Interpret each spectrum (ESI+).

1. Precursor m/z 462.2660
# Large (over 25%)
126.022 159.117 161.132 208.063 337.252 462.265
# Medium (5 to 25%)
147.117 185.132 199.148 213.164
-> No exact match. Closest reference: taurohyocholic acid, CC(CCC(=O)NCCS(=O)(=O)O)C1CCC2C3C(O)C(O)C4CC(O)CCC4(C)C3CCC12C ([M+H-2H2O]+ 480.2778), shifted by -18.0106 (-H2O). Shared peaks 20, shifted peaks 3. Ion formula C26H40NO4S+. The formula is firmer than the structure. Elutes at 221 s.
Assigned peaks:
  126.022 C2H8NO3S+
  147.117 C11H15+
  159.117 C12H15+
  161.132 C12H17+
  185.132 C14H17+
  199.148 C15H19+
  208.063 C7H14NO4S+
  213.164 C16H21+
  337.252 C24H33O+
  462.265 C26H40NO4S+ (precursor)

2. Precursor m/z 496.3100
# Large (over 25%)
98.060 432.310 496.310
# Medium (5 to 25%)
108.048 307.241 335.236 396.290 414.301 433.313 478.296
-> Ion C27H46NO5S+, likely [M+H]+ of C27H45NO5S; structure open. Likely class: Steroids and steroid derivatives. (p = 0.91). Elutes at 244 s.
Assigned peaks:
  98.060 C5H8NO+
  108.048 C3H10NOS+
  335.236 C24H31O+
  396.290 C26H38NO2+
  414.301 C26H40NO3+ (CH6O2S lost)
  432.310 C26H42NO4+ (CH4OS lost)
  496.310 C27H46NO5S+ (precursor)
Candidates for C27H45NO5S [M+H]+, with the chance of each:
  CC(CCC(=O)NCCS(C)=O)C1CCC2C3C(O)CC4CC(O)CCC4(C)C3CC(=O)C12C (in silico): 14%
  other: 86%

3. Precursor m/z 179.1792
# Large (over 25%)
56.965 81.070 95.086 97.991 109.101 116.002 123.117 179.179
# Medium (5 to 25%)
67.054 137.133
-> Composition C13H23+; not identified further. (p = 0.94). Elutes at 248 s.
Assigned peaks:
  67.054 C5H7+
  81.070 C6H9+ (C7H14 lost)
  95.086 C7H11+ (C6H12 lost)
  109.101 C8H13+ (C5H10 lost)
  123.117 C9H15+ (C4H8 lost)
  137.133 C10H17+ (C3H6 lost)
  179.179 C13H23+ (precursor)

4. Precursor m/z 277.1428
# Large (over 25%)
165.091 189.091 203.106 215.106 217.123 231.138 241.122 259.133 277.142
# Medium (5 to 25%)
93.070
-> Composition C16H21O4+; not identified further. (p = 0.99). Elutes at 249 s.
Assigned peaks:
  93.070 C7H9+
  165.091 C10H13O2+
  189.091 C12H13O2+ (C4H8O2 lost)
  203.106 C13H15O2+ (C3H6O2 lost)
  215.106 C14H15O2+ (C2H6O2 lost)
  217.123 C14H17O2+ (C2H4O2 lost)
  231.138 C15H19O2+ (CH2O2 lost)
  241.122 C16H17O2+ (2 H2O lost)
  259.133 C16H19O3+ (H2O lost)
  277.142 C16H21O4+ (precursor)
Candidates, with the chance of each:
  CC1=C(C)C(=O)C(CCC2(C)CCC(=O)O2)=C(C)C1=O as [M+H]+: 11%
  CC(=CCC1=C(C)C(=O)C(C)=C(C)C1=O)CCC(=O)O as [M+H]+: 7%
  Tocopheronic acid, CC1=C(C)C(=O)C(CCC(C)(O)CCC(=O)O)=C(C)C1=O as [M+H-H2O]+: 6%
  other: 76%

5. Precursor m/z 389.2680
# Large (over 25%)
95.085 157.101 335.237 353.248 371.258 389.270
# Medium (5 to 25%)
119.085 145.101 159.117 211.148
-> C24H40O6, seen as [M+H-2H2O]+. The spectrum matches 3alpha,6beta,7beta,12alpha-Tetrahydroxy-5beta-cholan-24-oic Acid, CC(CCC(=O)O)C1CCC2C3C(O)C(O)C4CC(O)CCC4(C)C3CC(O)C12C (MSI level 2). Alternative with the same formula: 2b-Hydroxycholate (CC(CCC(=O)O)C1CCC2C3C(O)CC4CC(O)C(O)CC4(C)C3CC(O)C12C). Class: Steroids and steroid derivatives. Elutes at 256 s.
Assigned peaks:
  95.085 C7H11+
  119.085 C9H11+
  145.101 C11H13+
  157.101 C12H13+
  159.117 C12H15+
  211.148 C16H19+
  335.237 C24H31O+ (3 H2O lost)
  353.248 C24H33O2+ (2 H2O lost)
  371.258 C24H35O3+ (H2O lost)
  389.270 C24H37O4+ (precursor)

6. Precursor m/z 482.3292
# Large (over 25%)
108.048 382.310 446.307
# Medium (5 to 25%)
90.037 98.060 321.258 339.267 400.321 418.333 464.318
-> Ion C27H48NO4S+, likely [M+H]+ of C27H47NO4S; structure open. Likely class: Steroids and steroid derivatives. (p = 0.91). Elutes at 263 s.
Assigned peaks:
  90.037 C3H8NS+
  98.060 C5H8NO+
  108.048 C3H10NOS+
  321.258 C24H33+
  339.267 C24H35O+
  382.310 C26H40NO+
  400.321 C26H42NO2+ (CH6O2S lost)
  418.333 C26H44NO3+ (CH4OS lost)
  446.307 C27H44NO2S+ (2 H2O lost)
  464.318 C27H46NO3S+ (H2O lost)
Candidates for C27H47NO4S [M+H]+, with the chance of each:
  CC(CCC(=O)NCCS(C)=O)C1CCC2C3C(O)CC4CC(O)CCC4(C)C3CCC12C: 22%
  CC(CCC(=O)NCCS(C)=O)C1CCC2C3CCC4CC(O)CCC4(C)C3CC(O)C12C: 11%
  CC(CCC(=O)NCCS(C)=O)C1CCC2C3CC(O)C4CC(O)CCC4(C)C3CCC12C (in silico): 6%
  other: 61%

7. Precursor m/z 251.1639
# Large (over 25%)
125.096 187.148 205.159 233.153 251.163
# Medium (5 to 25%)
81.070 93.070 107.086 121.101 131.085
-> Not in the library, but it fragments like Damsin (C=C1C(=O)OC2C1CCC(C)C1CCC(=O)C12C) offset by +2.0157 = +H2. 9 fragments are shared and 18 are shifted. Formula C15H22O3, [M+H]+. The scaffold is a hypothesis. Elutes at 267 s.
Assigned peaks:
  81.070 C6H9+
  93.070 C7H9+
  107.086 C8H11+
  121.101 C9H13+
  125.096 C8H13O+
  131.085 C10H11+
  187.148 C14H19+ (CH2O2 + H2O lost)
  205.159 C14H21O+ (CH2O2 lost)
  233.153 C15H21O2+ (H2O lost)
  251.163 C15H23O3+ (precursor)

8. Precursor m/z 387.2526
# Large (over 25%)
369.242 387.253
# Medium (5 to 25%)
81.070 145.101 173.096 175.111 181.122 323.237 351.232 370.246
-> Level 3: related to the [M+H-H2O]+ ion of 12-Ketolithocholic acid, CC(CCC(=O)O)C1CCC2C3CCC4CC(O)CCC4(C)C3CC(=O)C12C, with +O -H2 (+13.9793 Da). (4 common, 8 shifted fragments) Ion formula C24H35O4+. The formula is firmer than the structure. Elutes at 288 s.
Assigned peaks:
  81.070 C6H9+
  145.101 C11H13+
  173.096 C12H13O+
  175.111 C12H15O+
  323.237 C23H31O+ (CH2O2 + H2O lost)
  351.232 C24H31O2+ (2 H2O lost)
  369.242 C24H33O3+ (H2O lost)
  387.253 C24H35O4+ (precursor)

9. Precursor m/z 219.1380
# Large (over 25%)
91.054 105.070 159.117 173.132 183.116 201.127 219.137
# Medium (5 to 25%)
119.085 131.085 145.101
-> Composition C14H19O2+; not identified further. (p = 1.00). Elutes at 292 s.
Assigned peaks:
  91.054 C7H7+
  105.070 C8H9+
  119.085 C9H11+
  131.085 C10H11+ (C4H8O2 lost)
  145.101 C11H13+ (C3H6O2 lost)
  159.117 C12H15+ (C2H4O2 lost)
  173.132 C13H17+ (CH2O2 lost)
  183.116 C14H15+ (2 H2O lost)
  201.127 C14H17O+ (H2O lost)
  219.137 C14H19O2+ (precursor)

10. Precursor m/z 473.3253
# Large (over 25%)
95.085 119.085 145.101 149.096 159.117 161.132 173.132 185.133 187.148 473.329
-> Level 3: related to the [M+H]+ ion of a known compound, C=C(C)C1CCC2(C(=O)O)CCC3(C)C(CCC4C5(C)CCC(=O)C(C)(C)C5C(O)CC43C)C12, with +O -CH2 (+1.9793 Da). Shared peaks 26, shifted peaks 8. Formula C29H44O5, [M+H]+. Treat the relationship as a lead only. Elutes at 294 s.
Assigned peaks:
  95.085 C7H11+
  119.085 C9H11+
  145.101 C11H13+
  149.096 C10H13O+
  159.117 C12H15+
  161.132 C12H17+
  173.132 C13H17+
  185.133 C14H17+
  187.148 C14H19+
  473.329 C29H45O5+ (precursor)

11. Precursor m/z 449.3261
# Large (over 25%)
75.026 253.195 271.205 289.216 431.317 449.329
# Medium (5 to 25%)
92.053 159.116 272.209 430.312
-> Ion C27H45O5+, likely [M+H]+ of C27H44O5; structure open. (p = 0.94). Elutes at 316 s.
Assigned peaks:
  159.116 C12H15+
  271.205 C19H27O+
  289.216 C19H29O2+
  431.317 C27H43O4+ (H2O lost)
  449.329 C27H45O5+ (precursor)
Candidates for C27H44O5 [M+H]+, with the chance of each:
  Asperagenin, CC1C2C(CC3C4CC(O)C5CC(O)CCC5(C)C4CCC32C)OC12CCC(C)(O)CO2: 7%
  CC1C2C(CC3C4CCC5CC(O)CC(O)C5(C)C4CCC32C)OC12CCC(C)(O)CO2: 3%
  other: 90%

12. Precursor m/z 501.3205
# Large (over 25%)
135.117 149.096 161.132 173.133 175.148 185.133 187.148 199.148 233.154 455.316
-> Composition C30H45O6+; not identified further. (p = 1.00). Elutes at 321 s.
Assigned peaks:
  135.117 C10H15+
  149.096 C10H13O+
  161.132 C12H17+
  173.133 C13H17+
  175.148 C13H19+
  185.133 C14H17+
  187.148 C14H19+
  199.148 C15H19+
  233.154 C15H21O2+
  455.316 C29H43O4+ (CH2O2 lost)

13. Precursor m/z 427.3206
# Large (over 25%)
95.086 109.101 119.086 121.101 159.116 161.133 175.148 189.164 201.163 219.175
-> Composition C28H43O3+; not identified further. (p = 0.99). Elutes at 351 s.
Assigned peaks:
  95.086 C7H11+
  109.101 C8H13+
  119.086 C9H11+
  121.101 C9H13+
  159.116 C12H15+
  161.133 C12H17+
  175.148 C13H19+
  189.164 C14H21+
  201.163 C15H21+
  219.175 C15H23O+

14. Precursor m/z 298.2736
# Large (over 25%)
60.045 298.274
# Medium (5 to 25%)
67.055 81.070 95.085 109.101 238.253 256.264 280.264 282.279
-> Composition C18H36NO2+; not identified further. (p = 1.00). Elutes at 377 s.
Assigned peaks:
  60.045 C2H6NO+
  67.055 C5H7+
  81.070 C6H9+
  95.085 C7H11+
  109.101 C8H13+
  238.253 C16H32N+ (C2H4O2 lost)
  256.264 C16H34NO+ (C2H2O lost)
  280.264 C18H34NO+ (H2O lost)
  298.274 C18H36NO2+ (precursor)

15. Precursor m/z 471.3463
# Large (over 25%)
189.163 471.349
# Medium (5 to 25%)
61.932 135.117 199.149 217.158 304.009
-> Composition C30H47O4+; not identified further. (p = 0.99). Elutes at 377 s.
Assigned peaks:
  135.117 C10H15+
  189.163 C14H21+
  199.149 C15H19+
  217.158 C15H21O+
  471.349 C30H47O4+ (precursor)
Candidates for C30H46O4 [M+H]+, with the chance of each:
  CC12CC3C4=CCC5C6(C)CCC(O)C(C)(C)C6CCC5(C)C4(C)CCC3(C)C(O)C1OC2=O: 17%
  C=C(C)C1CCC2(C(=O)OC)CCC3C(CCC4C3(C)CCC3C(C)(C)C(=O)C(O)CC34C)C12: 8%
  CC1(OC=O)CCC2(C)CCC3(C)C(=CC(=O)C4C5(C)CCC(O)C(C)(C)C5CCC43C)C2C1: 5%
  CC1(C(=O)O)CCC2(C)CCC3(C)C(=CCC4C5(C)C6OC6C(O)C(C)(C)C5CCC43C)C2C1: 4%
  other: 66%

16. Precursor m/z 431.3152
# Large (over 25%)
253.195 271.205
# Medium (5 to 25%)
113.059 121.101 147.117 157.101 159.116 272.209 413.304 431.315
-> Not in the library, but it fragments like diosgenin (CC1CCC2(OC1)OC1CC3C4CC=C5CC(O)CCC5(C)C4CCC3(C)C1C2C) offset by +15.9949 = +O. 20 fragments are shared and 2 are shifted. Ion C27H43O4+, neutral C27H42O4. Likely change: an extra oxygen (hydroxylated or oxidized form). Treat the relationship as a lead only. Elutes at 387 s.
Assigned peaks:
  121.101 C9H13+
  147.117 C11H15+
  157.101 C12H13+
  159.116 C12H15+
  253.195 C19H25+
  271.205 C19H27O+
  431.315 C27H43O4+ (precursor)

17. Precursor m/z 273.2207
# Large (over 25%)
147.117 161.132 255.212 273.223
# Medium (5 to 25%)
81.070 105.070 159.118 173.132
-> Composition C19H29O+; not identified further. Likely class: Steroids and steroid derivatives. (p = 1.00). Elutes at 400 s.
Assigned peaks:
  81.070 C6H9+
  105.070 C8H9+
  147.117 C11H15+
  159.118 C12H15+
  161.132 C12H17+
  173.132 C13H17+
  255.212 C19H27+ (H2O lost)
  273.223 C19H29O+ (precursor)

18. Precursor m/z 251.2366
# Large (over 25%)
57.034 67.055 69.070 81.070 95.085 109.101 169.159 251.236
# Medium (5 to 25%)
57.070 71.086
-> Composition C17H31O+; not identified further. Likely class: Organooxygen compounds. (p = 1.00). Elutes at 412 s.
Assigned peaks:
  57.034 C3H5O+
  57.070 C4H9+
  67.055 C5H7+
  69.070 C5H9+
  71.086 C5H11+
  81.070 C6H9+
  95.085 C7H11+
  109.101 C8H13+
  169.159 C11H21O+ (C6H10 lost)
  251.236 C17H31O+ (precursor)

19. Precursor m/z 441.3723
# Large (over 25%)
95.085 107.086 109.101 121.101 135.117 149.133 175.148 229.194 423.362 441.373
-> Ion C30H49O2+, likely [M+H]+ of C30H48O2; structure open. Likely class: Prenol lipids. (p = 0.81). Elutes at 424 s.
Assigned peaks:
  95.085 C7H11+
  107.086 C8H11+
  109.101 C8H13+
  121.101 C9H13+
  135.117 C10H15+
  149.133 C11H17+
  175.148 C13H19+
  229.194 C17H25+
  423.362 C30H47O+ (H2O lost)
  441.373 C30H49O2+ (precursor)
Candidates, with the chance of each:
  Soyaspongenol C, CC1(C)C=CC2(C)CCC3(C)C(=CCC4C5(C)CCC(O)C(C)(CO)C5CCC43C)C2C1 as [M+H]+: 29%
  soyasapogenol B, CC1(C)CC(O)C2(C)CCC3(C)C(=CCC4C5(C)CCC(O)C(C)(CO)C5CCC43C)C2C1 as [M+H-H2O]+: 8%
  CC1C(=O)CCC2C1(C)CCC1C2(C)CCC2(C)C3CC(C)(CO)CCC3(CO)CCC12C as [M+H-H2O]+: 3%
  other: 60%

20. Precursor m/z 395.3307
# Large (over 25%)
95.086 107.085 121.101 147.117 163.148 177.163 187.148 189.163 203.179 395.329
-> Level 3: related to the [M+H]+ ion of 17(21)-Hopen-6-one, CC(C)C1=C2CCC3(C)C(CCC4C5(C)CCCC(C)(C)C5C(=O)CC43C)C2(C)CC1, with -C2H6 (-30.0470 Da). 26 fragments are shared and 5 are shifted. Ion C28H43O+, neutral C28H42O. The link is tentative. Elutes at 459 s.
Assigned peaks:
  95.086 C7H11+
  107.085 C8H11+
  121.101 C9H13+
  147.117 C11H15+
  163.148 C12H19+
  177.163 C13H21+
  187.148 C14H19+
  189.163 C14H21+
  203.179 C15H23+
  395.329 C28H43O+ (precursor)

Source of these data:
Organism or sample type: Rattus
MS platform: Q Exactive
Preparation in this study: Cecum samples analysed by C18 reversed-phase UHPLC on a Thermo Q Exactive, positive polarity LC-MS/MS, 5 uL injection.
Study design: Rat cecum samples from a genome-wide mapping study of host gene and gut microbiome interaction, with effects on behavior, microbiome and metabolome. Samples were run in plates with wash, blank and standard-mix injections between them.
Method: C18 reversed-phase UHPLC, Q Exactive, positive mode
Material: cecum
Dataset: SEED - Rat Cecum
